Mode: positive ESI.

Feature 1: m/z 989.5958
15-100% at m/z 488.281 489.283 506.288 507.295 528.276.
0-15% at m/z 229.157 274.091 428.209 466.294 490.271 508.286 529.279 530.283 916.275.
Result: Composition C52H90N2NaO10S2+; not identified further. Likely class: Steroids and steroid derivatives. Elutes at 432 s.
Peak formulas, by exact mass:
  229.157 = C16H21O+

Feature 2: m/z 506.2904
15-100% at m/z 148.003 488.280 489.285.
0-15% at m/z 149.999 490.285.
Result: Composition C26H45NNaO5S+; not identified further. Likely class: Steroids and steroid derivatives. Elutes at 423 s.
Peak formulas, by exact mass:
  488.280 = C26H43NNaO4S+

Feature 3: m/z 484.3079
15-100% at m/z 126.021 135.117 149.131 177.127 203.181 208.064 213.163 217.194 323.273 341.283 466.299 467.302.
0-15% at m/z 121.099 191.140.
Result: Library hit: Taurolithocholic acid; C26H45NO5S; [M+H]+; CC12CCC(O)CC1CCC1C2CCC2(C)C(C(C)CCC(=O)NCCS(=O)(=O)O)CCC12. Could also be CC(CCC(=O)NCCS(=O)(=O)O)C1CCC2C3CCC4CCCCC4(C)C3CC(O)C12C. Elutes at 410 s.
Peak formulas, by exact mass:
  466.299 = C26H44NO4S+
  341.283 = C24H37O+
  323.273 = C24H35+
  217.194 = C16H25+
  213.163 = C16H21+
  208.064 = C7H14NO4S+
  203.181 = C12H27S+
  177.127 = C12H17O+
  149.131 = C11H17+
  135.117 = C10H15+
  126.021 = C2H8NO3S+

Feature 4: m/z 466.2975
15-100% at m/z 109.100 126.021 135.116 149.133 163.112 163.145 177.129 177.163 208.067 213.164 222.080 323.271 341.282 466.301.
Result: Composition C26H44NO4S+; not identified further. Likely class: Steroids and steroid derivatives. Elutes at 420 s.
Peak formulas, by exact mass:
  466.301 = precursor
  341.282 = C24H37O+
  323.271 = C24H35+
  222.080 = C8H16NO4S+
  213.164 = C16H21+
  177.163 = C13H21+
  177.129 = C9H21OS+
  163.112 = C11H15O+
  149.133 = C11H17+
  135.116 = C10H15+
  126.021 = C2H8NO3S+
  109.100 = C8H13+

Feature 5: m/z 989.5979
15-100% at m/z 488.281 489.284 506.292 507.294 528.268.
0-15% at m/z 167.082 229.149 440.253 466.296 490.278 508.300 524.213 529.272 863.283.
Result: Composition C52H90N2NaO10S2+; not identified further. Likely class: Steroids and steroid derivatives. Elutes at 429 s.

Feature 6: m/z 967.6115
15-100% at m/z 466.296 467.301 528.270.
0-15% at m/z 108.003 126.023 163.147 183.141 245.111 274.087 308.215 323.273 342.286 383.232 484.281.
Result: Composition C52H91N2O10S2+; not identified further. Elutes at 399 s.
Peak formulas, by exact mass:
  383.232 = C23H31N2O3+
  323.273 = C24H35+
  274.087 = C18H12NO2+
  245.111 = C14H17N2S+
  163.147 = C12H19+

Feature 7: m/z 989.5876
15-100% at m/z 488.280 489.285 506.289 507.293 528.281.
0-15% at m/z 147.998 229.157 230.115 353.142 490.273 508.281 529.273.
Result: Composition C52H90N2NaO10S2+; not identified further. Elutes at 433 s.
Peak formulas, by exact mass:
  230.115 = C12H17NNaO2+

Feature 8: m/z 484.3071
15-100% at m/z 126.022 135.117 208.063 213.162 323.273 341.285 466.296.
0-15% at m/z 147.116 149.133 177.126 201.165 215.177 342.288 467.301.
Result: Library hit: Taurolithocholic acid; C26H45NO5S; [M+H]+; CC(CCC(=O)NCCS(=O)(=O)O)C1CCC2C3CCC4CC(O)CCC4(C)C3CCC12C. The spectrum does not separate it from CC(CCC(=O)NCCS(=O)(=O)O)C1CCC2C3CCC4CCCCC4(C)C3CC(O)C12C. Elutes at 409 s.
Peak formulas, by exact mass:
  466.296 = C26H44NO4S+
  323.273 = C24H35+
  208.063 = C7H14NO4S+
  201.165 = C15H21+
  177.126 = C12H17O+
  147.116 = C11H15+
  135.117 = C10H15+
  126.022 = C2H8NO3S+

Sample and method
Acquired on: maXis
Study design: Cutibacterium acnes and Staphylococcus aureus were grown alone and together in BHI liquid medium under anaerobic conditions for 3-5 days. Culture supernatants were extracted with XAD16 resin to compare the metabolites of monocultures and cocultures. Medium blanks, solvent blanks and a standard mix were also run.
Run type: blank
Method: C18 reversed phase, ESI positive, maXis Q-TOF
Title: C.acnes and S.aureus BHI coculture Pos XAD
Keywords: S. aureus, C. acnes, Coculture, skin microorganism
